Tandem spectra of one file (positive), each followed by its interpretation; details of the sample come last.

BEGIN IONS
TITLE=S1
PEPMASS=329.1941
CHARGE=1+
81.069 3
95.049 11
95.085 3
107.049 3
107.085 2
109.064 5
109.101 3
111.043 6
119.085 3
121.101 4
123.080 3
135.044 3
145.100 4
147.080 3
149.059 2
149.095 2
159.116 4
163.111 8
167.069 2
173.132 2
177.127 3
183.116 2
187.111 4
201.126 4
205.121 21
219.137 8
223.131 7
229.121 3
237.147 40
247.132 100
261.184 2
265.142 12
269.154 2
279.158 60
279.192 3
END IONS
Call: Ion C17H29O6+, likely [M+H]+ of C17H28O6; structure open. Confidence 0.93. Elutes at 505 s.
Peaks: 279.158: C16H23O4+ (loss of CH6O2); 265.142: C15H21O4+ (loss of C2H8O2); 247.132: C15H19O3+ (loss of C2H10O3); 237.147: C14H21O3+ (loss of C3H8O3); 223.131: C13H19O3+ (loss of C4H10O3); 219.137: C14H19O2+ (loss of C3H10O4); 163.111: C11H15O+ (loss of C6H14O5); 111.043: C6H7O2+; 109.064: C7H9O+; 95.049: C6H7O+

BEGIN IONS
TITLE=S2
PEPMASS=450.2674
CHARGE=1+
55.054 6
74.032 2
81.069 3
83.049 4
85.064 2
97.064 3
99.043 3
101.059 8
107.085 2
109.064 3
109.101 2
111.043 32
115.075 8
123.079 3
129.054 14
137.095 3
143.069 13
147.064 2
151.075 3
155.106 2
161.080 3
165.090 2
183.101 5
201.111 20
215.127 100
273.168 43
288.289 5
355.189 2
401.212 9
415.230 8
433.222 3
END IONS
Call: Ion C21H40NO9+, likely [M+NH4]+ of C21H36O9; structure open. Confidence 0.98. Elutes at 507 s.
Peaks: 415.230: C21H35O8+ (loss of H2O + NH3); 273.168: C14H25O5+ (loss of C7H15NO4); 215.127: C11H19O4+; 201.111: C10H17O4+; 183.101: C10H15O3+; 143.069: C7H11O3+; 129.054: C6H9O3+; 115.075: C6H11O2+; 111.043: C6H7O2+; 101.059: C5H9O2+; 83.049: C5H7O+; 55.054: C4H7+

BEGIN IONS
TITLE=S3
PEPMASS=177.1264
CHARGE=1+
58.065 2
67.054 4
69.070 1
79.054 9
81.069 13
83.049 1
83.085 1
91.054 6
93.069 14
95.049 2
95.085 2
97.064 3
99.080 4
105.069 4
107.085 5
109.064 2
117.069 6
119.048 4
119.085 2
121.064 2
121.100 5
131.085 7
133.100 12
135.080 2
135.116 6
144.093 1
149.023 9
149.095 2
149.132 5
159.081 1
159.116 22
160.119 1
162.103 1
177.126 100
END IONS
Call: Ion formula C12H17O+; adduct and structure open. Confidence 1.00. Elutes at 507 s.
Peaks: 177.126: C12H17O+ (precursor); 159.116: C12H15+ (loss of H2O); 149.132: C11H17+ (loss of CO); 149.095: C10H13O+ (loss of C2H4); 135.116: C10H15+ (loss of C2H2O); 135.080: C9H11O+ (loss of C3H6); 133.100: C10H13+ (loss of C2H4O); 131.085: C10H11+ (loss of C2H6O); 121.100: C9H13+ (loss of C3H4O); 121.064: C8H9O+ (loss of C4H8); 119.085: C9H11+ (loss of C3H6O); 119.048: C8H7O+ (loss of C4H10); 117.069: C9H9+ (loss of C3H8O); 109.064: C7H9O+ (loss of C5H8); 107.085: C8H11+ (loss of C4H6O); 105.069: C8H9+ (loss of C4H8O); 99.080: C6H11O+ (loss of C6H6); 97.064: C6H9O+ (loss of C6H8); 95.085: C7H11+ (loss of C5H6O); 95.049: C6H7O+ (loss of C6H10); 93.069: C7H9+ (loss of C5H8O); 91.054: C7H7+ (loss of C5H10O); 83.049: C5H7O+ (loss of C7H10); 81.069: C6H9+ (loss of C6H8O); 79.054: C6H7+ (loss of C6H10O); 69.070: C5H9+ (loss of C7H8O); 67.054: C5H7+ (loss of C7H10O)

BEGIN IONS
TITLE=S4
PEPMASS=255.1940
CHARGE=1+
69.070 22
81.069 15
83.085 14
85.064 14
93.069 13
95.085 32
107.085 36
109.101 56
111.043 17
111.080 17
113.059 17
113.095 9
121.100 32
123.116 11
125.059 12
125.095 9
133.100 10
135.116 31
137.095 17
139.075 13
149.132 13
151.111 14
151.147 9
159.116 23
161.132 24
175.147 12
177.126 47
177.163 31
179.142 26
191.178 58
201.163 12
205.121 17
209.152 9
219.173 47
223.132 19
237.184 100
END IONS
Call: Ion formula C15H27O3+; adduct and structure open. Confidence 1.00. Elutes at 508 s.
Peaks: 237.184: C15H25O2+ (loss of H2O); 219.173: C15H23O+ (loss of 2 H2O); 209.152: C13H21O2+ (loss of C2H6O); 201.163: C15H21+ (loss of 3 H2O); 191.178: C14H23+ (loss of CH2O2 + H2O); 179.142: C12H19O+ (loss of C3H8O2); 177.163: C13H21+ (loss of C2H6O3); 177.126: C12H17O+ (loss of C3H10O2); 175.147: C13H19+ (loss of C2H8O3); 161.132: C12H17+ (loss of C3H10O3); 159.116: C12H15+ (loss of C3H12O3); 151.147: C11H19+ (loss of C4H8O3); 151.111: C10H15O+ (loss of C5H12O2); 149.132: C11H17+ (loss of C4H10O3); 139.075: C8H11O2+ (loss of C7H16O); 137.095: C9H13O+ (loss of C6H14O2); 135.116: C10H15+ (loss of C5H12O3); 133.100: C10H13+ (loss of C5H14O3); 125.095: C8H13O+ (loss of C7H14O2); 125.059: C7H9O2+ (loss of C8H18O); 123.116: C9H15+ (loss of C6H12O3); 121.100: C9H13+ (loss of C6H14O3); 113.095: C7H13O+ (loss of C8H14O2); 113.059: C6H9O2+ (loss of C9H18O); 111.080: C7H11O+ (loss of C8H16O2); 111.043: C6H7O2+ (loss of C9H20O); 109.101: C8H13+ (loss of C7H14O3); 107.085: C8H11+ (loss of C7H16O3); 95.085: C7H11+ (loss of C8H16O3); 93.069: C7H9+ (loss of C8H18O3); 85.064: C5H9O+ (loss of C10H18O2); 83.085: C6H11+ (loss of C9H16O3); 81.069: C6H9+ (loss of C9H18O3); 69.070: C5H9+ (loss of C10H18O3)

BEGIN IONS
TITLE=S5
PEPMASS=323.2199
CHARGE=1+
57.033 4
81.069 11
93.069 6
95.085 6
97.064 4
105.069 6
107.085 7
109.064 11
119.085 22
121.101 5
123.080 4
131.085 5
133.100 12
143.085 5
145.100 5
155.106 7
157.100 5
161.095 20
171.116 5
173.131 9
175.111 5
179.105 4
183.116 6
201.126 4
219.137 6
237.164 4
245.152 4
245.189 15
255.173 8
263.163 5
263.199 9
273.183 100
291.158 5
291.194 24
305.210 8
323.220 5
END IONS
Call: Ion formula C19H31O4+; adduct and structure open. Confidence 0.99. Elutes at 509 s.
Peaks: 323.220: C19H31O4+ (precursor); 305.210: C19H29O3+ (loss of H2O); 291.194: C18H27O3+ (loss of CH4O); 273.183: C18H25O2+ (loss of CH6O2); 263.199: C17H27O2+ (loss of C2H4O2); 263.163: C16H23O3+ (loss of C3H8O); 255.173: C18H23O+ (loss of CH8O3); 245.189: C17H25O+ (loss of C2H6O3); 245.152: C16H21O2+ (loss of C3H10O2); 219.137: C14H19O2+ (loss of C5H12O2); 175.111: C12H15O+ (loss of C7H16O3); 173.131: C13H17+ (loss of C6H14O4); 171.116: C13H15+ (loss of C6H16O4); 161.095: C11H13O+ (loss of C8H18O3); 157.100: C12H13+ (loss of C7H18O4); 155.106: C9H15O2+ (loss of C10H16O2); 145.100: C11H13+ (loss of C8H18O4); 143.085: C11H11+ (loss of C8H20O4); 133.100: C10H13+ (loss of C9H18O4); 131.085: C10H11+ (loss of C9H20O4); 121.101: C9H13+; 119.085: C9H11+; 109.064: C7H9O+; 107.085: C8H11+; 105.069: C8H9+; 97.064: C6H9O+; 95.085: C7H11+; 93.069: C7H9+; 81.069: C6H9+

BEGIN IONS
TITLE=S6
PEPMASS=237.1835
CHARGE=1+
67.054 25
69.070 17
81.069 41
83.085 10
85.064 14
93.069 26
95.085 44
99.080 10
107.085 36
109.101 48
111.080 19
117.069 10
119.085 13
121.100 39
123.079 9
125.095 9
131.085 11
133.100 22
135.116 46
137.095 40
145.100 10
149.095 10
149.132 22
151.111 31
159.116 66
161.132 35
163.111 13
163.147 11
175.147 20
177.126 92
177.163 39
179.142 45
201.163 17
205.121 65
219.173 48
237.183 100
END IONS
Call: Ion formula C15H25O2+; adduct and structure open. Confidence 1.00. Co-elutes with S4, which gives this ion as a fragment: possibly formed in the source. Elutes at 509 s.
Peaks: 237.183: C15H25O2+ (precursor); 219.173: C15H23O+ (loss of H2O); 201.163: C15H21+ (loss of 2 H2O); 179.142: C12H19O+ (loss of C3H6O); 177.163: C13H21+ (loss of C2H4O2); 177.126: C12H17O+ (loss of C3H8O); 175.147: C13H19+ (loss of C2H6O2); 163.147: C12H19+ (loss of C3H6O2); 163.111: C11H15O+ (loss of C4H10O); 161.132: C12H17+ (loss of C3H8O2); 159.116: C12H15+ (loss of C3H10O2); 151.111: C10H15O+ (loss of C5H10O); 149.132: C11H17+ (loss of C4H8O2); 149.095: C10H13O+ (loss of C5H12O); 137.095: C9H13O+ (loss of C6H12O); 135.116: C10H15+ (loss of C5H10O2); 133.100: C10H13+ (loss of C5H12O2); 125.095: C8H13O+ (loss of C7H12O); 123.079: C8H11O+ (loss of C7H14O); 121.100: C9H13+ (loss of C6H12O2); 119.085: C9H11+ (loss of C6H14O2); 117.069: C9H9+ (loss of C6H16O2); 111.080: C7H11O+ (loss of C8H14O); 109.101: C8H13+ (loss of C7H12O2); 107.085: C8H11+ (loss of C7H14O2); 99.080: C6H11O+ (loss of C9H14O); 95.085: C7H11+ (loss of C8H14O2); 93.069: C7H9+ (loss of C8H16O2); 85.064: C5H9O+ (loss of C10H16O); 83.085: C6H11+ (loss of C9H14O2); 81.069: C6H9+ (loss of C9H16O2); 69.070: C5H9+ (loss of C10H16O2); 67.054: C5H7+ (loss of C10H18O2)

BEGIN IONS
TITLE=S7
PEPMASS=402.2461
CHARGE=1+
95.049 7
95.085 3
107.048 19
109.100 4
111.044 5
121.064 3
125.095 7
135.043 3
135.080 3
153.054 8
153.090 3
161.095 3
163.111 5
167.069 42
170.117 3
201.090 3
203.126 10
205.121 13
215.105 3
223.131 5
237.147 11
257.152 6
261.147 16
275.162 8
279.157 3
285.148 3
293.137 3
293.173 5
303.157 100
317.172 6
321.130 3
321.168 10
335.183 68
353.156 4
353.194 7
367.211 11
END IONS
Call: Ion C20H36NO7+, likely [M+NH4]+ of C20H32O7; structure open. Confidence 0.97. Elutes at 511 s.
Peaks: 353.194: C19H29O6+ (loss of CH7NO); 335.183: C19H27O5+ (loss of CH9NO2); 321.168: C18H25O5+ (loss of C2H11NO2); 317.172: C19H25O4+ (loss of CH11NO3); 303.157: C18H23O4+ (loss of C2H13NO3); 293.173: C17H25O4+ (loss of C3H11NO3); 275.162: C17H23O3+ (loss of C3H13NO4); 257.152: C17H21O2+ (loss of C3H15NO5); 237.147: C14H21O3+ (loss of C6H15NO4); 223.131: C13H19O3+ (loss of C7H17NO4); 205.121: C13H17O2+ (loss of C7H19NO5); 203.126: C10H19O4+ (loss of C10H17NO3); 167.069: C9H11O3+; 163.111: C11H15O+; 153.054: C8H9O3+; 125.095: C8H13O+; 111.044: C6H7O2+; 107.048: C7H7O+; 95.049: C6H7O+

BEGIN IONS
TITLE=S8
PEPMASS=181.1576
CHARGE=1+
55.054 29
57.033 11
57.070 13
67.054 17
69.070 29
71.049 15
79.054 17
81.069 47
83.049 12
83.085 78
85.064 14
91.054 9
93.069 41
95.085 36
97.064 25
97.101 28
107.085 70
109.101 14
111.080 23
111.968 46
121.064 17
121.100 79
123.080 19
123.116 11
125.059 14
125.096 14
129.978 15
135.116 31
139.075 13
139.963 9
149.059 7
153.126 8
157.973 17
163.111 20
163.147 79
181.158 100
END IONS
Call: Ion formula C12H21O+; adduct and structure open. Confidence 1.00. Elutes at 512 s.
Peaks: 181.158: C12H21O+ (precursor); 163.147: C12H19+ (loss of H2O); 153.126: C10H17O+ (loss of C2H4); 135.116: C10H15+ (loss of C2H6O); 125.096: C8H13O+ (loss of C4H8); 123.116: C9H15+ (loss of C3H6O); 123.080: C8H11O+ (loss of C4H10); 121.100: C9H13+ (loss of C3H8O); 111.080: C7H11O+ (loss of C5H10); 109.101: C8H13+ (loss of C4H8O); 107.085: C8H11+ (loss of C4H10O); 97.101: C7H13+ (loss of C5H8O); 97.064: C6H9O+ (loss of C6H12); 95.085: C7H11+ (loss of C5H10O); 93.069: C7H9+ (loss of C5H12O); 91.054: C7H7+ (loss of C5H14O); 85.064: C5H9O+ (loss of C7H12); 83.085: C6H11+ (loss of C6H10O); 83.049: C5H7O+ (loss of C7H14); 81.069: C6H9+ (loss of C6H12O); 79.054: C6H7+ (loss of C6H14O); 71.049: C4H7O+ (loss of C8H14); 69.070: C5H9+ (loss of C7H12O); 67.054: C5H7+ (loss of C7H14O); 57.070: C4H9+ (loss of C8H12O); 57.033: C3H5O+ (loss of C9H16); 55.054: C4H7+ (loss of C8H14O)

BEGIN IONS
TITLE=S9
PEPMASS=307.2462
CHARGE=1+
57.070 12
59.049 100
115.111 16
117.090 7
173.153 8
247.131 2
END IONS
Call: Ion C16H35O5+, likely [M+H]+ of C16H34O5; structure open. Likely class: Organooxygen compounds. Confidence 0.98. Elutes at 514 s.
Ranked candidates for C16H34O5 [M+H]+: 3-[3-[3-(3-butoxypropoxy)propoxy]propoxy]propan-1-ol, CCCCOCCCOCCCOCCCOCCCO (0.23); CCCCOCC(C)OCC(C)OCC(C)OCC(C)O (0.13); other (0.64)
Peaks: 173.153: C10H21O2+ (loss of C6H14O3); 117.090: C6H13O2+ (loss of C10H22O3); 115.111: C7H15O+ (loss of C9H20O4); 59.049: C3H7O+; 57.070: C4H9+

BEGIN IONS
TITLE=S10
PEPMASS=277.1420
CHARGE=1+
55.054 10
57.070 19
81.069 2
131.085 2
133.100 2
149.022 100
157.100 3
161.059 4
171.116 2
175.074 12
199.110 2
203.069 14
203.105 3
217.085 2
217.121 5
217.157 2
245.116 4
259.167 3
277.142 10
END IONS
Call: Ion formula C16H21O4+; adduct and structure open. Confidence 1.00. Elutes at 514 s.
Peaks: 277.142: C16H21O4+ (precursor); 217.121: C14H17O2+ (loss of C2H4O2); 203.069: C12H11O3+ (loss of C4H10O); 175.074: C11H11O2+ (loss of C5H10O2); 149.022: C8H5O3+ (loss of C8H16O); 57.070: C4H9+; 55.054: C4H7+

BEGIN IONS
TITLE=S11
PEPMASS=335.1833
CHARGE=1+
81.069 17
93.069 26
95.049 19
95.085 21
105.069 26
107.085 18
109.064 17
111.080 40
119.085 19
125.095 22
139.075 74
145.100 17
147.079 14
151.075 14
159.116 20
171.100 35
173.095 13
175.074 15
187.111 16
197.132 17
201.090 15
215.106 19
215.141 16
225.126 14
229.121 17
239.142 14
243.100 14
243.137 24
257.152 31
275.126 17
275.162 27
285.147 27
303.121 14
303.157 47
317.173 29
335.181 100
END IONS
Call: No confident match or formula. Elutes at 515 s.

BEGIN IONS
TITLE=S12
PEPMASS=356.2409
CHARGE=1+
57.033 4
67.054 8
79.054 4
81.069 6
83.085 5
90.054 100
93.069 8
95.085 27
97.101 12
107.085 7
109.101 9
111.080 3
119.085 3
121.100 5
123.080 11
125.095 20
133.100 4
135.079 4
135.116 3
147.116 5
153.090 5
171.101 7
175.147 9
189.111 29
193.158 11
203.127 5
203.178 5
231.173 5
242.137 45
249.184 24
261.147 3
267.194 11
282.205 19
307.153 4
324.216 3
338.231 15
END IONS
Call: Ion C19H34NO5+, likely [M+H]+ of C19H33NO5; structure open. Likely class: Carboxylic acids and derivatives. Confidence 0.91. Elutes at 519 s.
Peaks: 338.231: C19H32NO4+ (loss of H2O); 282.205: C16H28NO3+ (loss of C3H6O2); 267.194: C16H27O3+ (loss of C3H7NO2); 249.184: C16H25O2+ (loss of C3H9NO3); 242.137: C12H20NO4+ (loss of C7H14O); 231.173: C16H23O+ (loss of C3H11NO4); 203.178: C15H23+ (loss of C4H11NO5); 203.127: C10H19O4+ (loss of C9H15NO); 193.158: C13H21O+ (loss of C6H13NO4); 189.111: C9H17O4+ (loss of C10H17NO); 175.147: C13H19+ (loss of C6H15NO5); 171.101: C9H15O3+ (loss of C10H19NO2); 153.090: C9H13O2+; 147.116: C11H15+; 133.100: C10H13+; 125.095: C8H13O+; 123.080: C8H11O+; 121.100: C9H13+; 109.101: C8H13+; 107.085: C8H11+; 97.101: C7H13+; 95.085: C7H11+; 93.069: C7H9+; 90.054: C3H8NO2+; 83.085: C6H11+; 81.069: C6H9+; 67.054: C5H7+; 57.033: C3H5O+

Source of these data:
Listed for the study as a whole: environmental samples, Synechococcus
MS platform: Q Exactive Plus
Preparation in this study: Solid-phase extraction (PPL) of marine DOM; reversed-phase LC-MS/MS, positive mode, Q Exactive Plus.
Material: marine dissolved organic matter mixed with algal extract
Method: positive mode MS2, Q Exactive Plus
Title: DOM Inter-Laboratory-LCMS-2021-Lab030
Accession: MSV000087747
